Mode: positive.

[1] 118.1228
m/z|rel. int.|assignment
44.0502|1.00|C2H6N+ loss of C4H10O
45.0343|0.54|C2H5O+ loss of C4H11N
46.0655|0.11|C2H8N+ loss of C4H8O
58.0655|0.19|C3H8N+ loss of C3H8O
59.0730|0.08|
70.0648|0.03|C4H8N+ loss of C2H8O
72.0810|0.60|C4H10N+ loss of C2H6O
74.0965|0.26|C4H12N+ loss of C2H4O
100.1123|0.46|C6H14N+ loss of H2O
118.1229|0.20|C6H16NO+ precursor
Which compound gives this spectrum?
[M+H]+ of N,N-Diethylethanolamine (C6H15NO); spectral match. CCN(CC)CCO.

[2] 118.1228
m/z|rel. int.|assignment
42.0348|0.03|
44.0503|1.00|C2H6N+ loss of C4H10O
45.0343|0.44|C2H5O+ loss of C4H11N
46.0652|0.12|C2H8N+ loss of C4H8O
58.0655|0.17|C3H8N+ loss of C3H8O
59.0732|0.17|
70.0652|0.04|C4H8N+ loss of C2H8O
72.0812|0.64|C4H10N+ loss of C2H6O
74.0968|0.33|C4H12N+ loss of C2H4O
100.1127|0.56|C6H14N+ loss of H2O
118.1233|0.28|C6H16NO+ precursor
What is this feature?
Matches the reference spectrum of N,N-Diethylethanolamine. Formula C6H15NO, ion [M+H]+, structure CCN(CC)CCO.

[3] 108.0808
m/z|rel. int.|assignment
41.0389|0.13|C3H5+ loss of C4H5N
65.0403|0.04|
67.0550|0.25|C5H7+ loss of C2H3N
80.0493|0.07|C5H6N+ loss of C2H4
92.0491|0.15|C6H6N+ loss of CH4
92.0893|0.01|
93.0575|0.07|C6H7N+•
106.0647|0.02|
108.0807|1.00|C7H10N+ precursor
Annotation?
Putatively 2,6-Dimethylpyridine (C7H9N, [M+H]+): Cc1cccc(C)n1.

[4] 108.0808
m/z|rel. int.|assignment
40.0310|0.03|
41.0387|0.10|C3H5+ loss of C4H5N
54.0350|0.05|
65.0383|0.18|C5H5+ loss of C2H5N
67.0539|0.27|C5H7+ loss of C2H3N
80.0497|0.11|C5H6N+ loss of C2H4
92.0495|0.14|C6H6N+ loss of CH4
93.0585|0.11|
106.0641|0.03|
108.0808|1.00|C7H10N+ precursor
Which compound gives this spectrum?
Level 2: 2,6-Dimethylpyridine | C7H9N | [M+H]+ | Cc1cccc(C)n1. Belongs to Pyridines and derivatives.

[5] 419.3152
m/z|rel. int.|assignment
43.0544|0.08|C3H7+
57.0693|0.42|C4H9+
71.0854|1.00|C5H11+
85.1002|0.41|C6H13+
123.0815|0.06|
149.0222|0.52|C8H5O3+
282.9101|0.09|
What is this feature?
C26H42O4, seen as [M+H]+. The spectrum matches Bis(3,5,5-trimethylhexyl) phthalate, CC(CCOC(=O)c1ccccc1C(=O)OCCC(C)CC(C)(C)C)CC(C)(C)C (MSI level 2). A positional isomer or stereoisomer could give the same spectrum.

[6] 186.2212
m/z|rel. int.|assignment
41.0390|0.07|
44.0496|0.03|
57.0702|0.36|C4H9+ loss of C8H19N
72.0813|0.02|C4H10N+ loss of C8H18
74.0970|0.22|C4H12N+ loss of C8H16
128.1425|0.02|C8H18N+ loss of C4H10
130.1590|0.41|C8H20N+ loss of C4H8
186.2215|1.00|C12H28N+ precursor
Best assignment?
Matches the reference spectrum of Tributylamine. Formula C12H27N, ion [M+H]+, structure C(CC)CN(CCCC)CCCC.

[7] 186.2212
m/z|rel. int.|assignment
41.0393|0.12|C3H5+ loss of C9H23N
57.0701|0.42|C4H9+ loss of C8H19N
72.0812|0.05|C4H10N+ loss of C8H18
74.0970|0.12|C4H12N+ loss of C8H16
128.1417|0.03|
130.1589|0.57|C8H20N+ loss of C4H8
186.2215|1.00|C12H28N+ precursor
Identity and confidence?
Ion formula C12H28N+; adduct and structure open. Estimated probability 1.00.

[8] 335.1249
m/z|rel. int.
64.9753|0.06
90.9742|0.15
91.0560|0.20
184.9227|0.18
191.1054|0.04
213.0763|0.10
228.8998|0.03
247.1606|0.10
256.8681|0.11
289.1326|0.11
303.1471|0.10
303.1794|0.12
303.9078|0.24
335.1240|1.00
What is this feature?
No confident match or formula.

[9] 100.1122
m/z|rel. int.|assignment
41.0387|0.14|C3H5+ loss of C3H9N
43.0169|0.05|
44.0501|1.00|C2H6N+ loss of C4H8
55.0542|0.33|C4H7+ loss of C2H7N
58.0288|0.28|
68.9415|0.03|
71.9302|0.13|
72.0807|0.46|C4H10N+ loss of C2H4
72.9369|0.06|
83.0856|0.11|C6H11+ loss of NH3
100.1122|0.32|C6H14N+ precursor
Which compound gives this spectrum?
Likely formula C6H13N ([M+H]+, ion C6H14N+). Estimated probability 0.97.
Possible structures for C6H13N [M+H]+ (probability): CC1CCCCN1: 0.13 | Cyclohexylamine, NC1CCCCC1: 0.06 | 2,5-dimethylpyrrolidine, CC1CCC(C)N1: 0.03 | other: 0.78

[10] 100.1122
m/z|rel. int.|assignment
43.0185|0.04|
44.0500|1.00|C2H6N+ loss of C4H8
55.0543|0.26|C4H7+ loss of C2H7N
55.9347|0.09|
58.0291|0.33|
58.0647|0.04|C3H8N+ loss of C3H6
70.0646|0.06|C4H8N+ loss of C2H6
71.9291|0.07|
71.9526|0.07|
72.0428|0.04|
72.0807|0.32|C4H10N+ loss of C2H4
83.0858|0.06|C6H11+ loss of NH3
100.1111|0.11|C6H14N+ precursor
What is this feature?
Likely formula C6H13N ([M+H]+, ion C6H14N+). Estimated probability 0.97.
Possible structures for C6H13N [M+H]+ (probability): CC1CCCCN1: 0.13 | Cyclohexylamine, NC1CCCCC1: 0.06 | 2,5-dimethylpyrrolidine, CC1CCC(C)N1: 0.03 | other: 0.78

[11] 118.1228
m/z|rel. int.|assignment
44.0501|1.00|C2H6N+ loss of C4H10O
45.0341|0.37|C2H5O+ loss of C4H11N
46.0655|0.06|C2H8N+ loss of C4H8O
58.0651|0.16|C3H8N+ loss of C3H8O
59.0731|0.10|
72.0809|0.64|C4H10N+ loss of C2H6O
74.0965|0.22|C4H12N+ loss of C2H4O
100.1122|0.43|C6H14N+ loss of H2O
118.1225|0.26|C6H16NO+ precursor
What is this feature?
C6H15NO, seen as [M+H]+. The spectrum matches N,N-Diethylethanolamine, CCN(CC)CCO (MSI level 2). Regioisomers cannot be ruled out by MS2. Class: Organonitrogen compounds.

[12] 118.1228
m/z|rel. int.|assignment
44.0502|1.00|C2H6N+ loss of C4H10O
45.0344|0.38|C2H5O+ loss of C4H11N
46.0654|0.08|C2H8N+ loss of C4H8O
58.0654|0.16|C3H8N+ loss of C3H8O
59.0735|0.11|
70.0652|0.06|C4H8N+ loss of C2H8O
72.0813|0.78|C4H10N+ loss of C2H6O
74.0970|0.30|C4H12N+ loss of C2H4O
100.1121|0.55|C6H14N+ loss of H2O
118.1225|0.28|C6H16NO+ precursor
What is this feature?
N,N-Diethylethanolamine, C6H15NO, [M+H]+, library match (level 2). SMILES CCN(CC)CCO. Compound class: Organic nitrogen compounds / Organonitrogen compounds.

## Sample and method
Organism: Homo sapiens
MS platform: 6545 Q-TOF LC/MS
Title: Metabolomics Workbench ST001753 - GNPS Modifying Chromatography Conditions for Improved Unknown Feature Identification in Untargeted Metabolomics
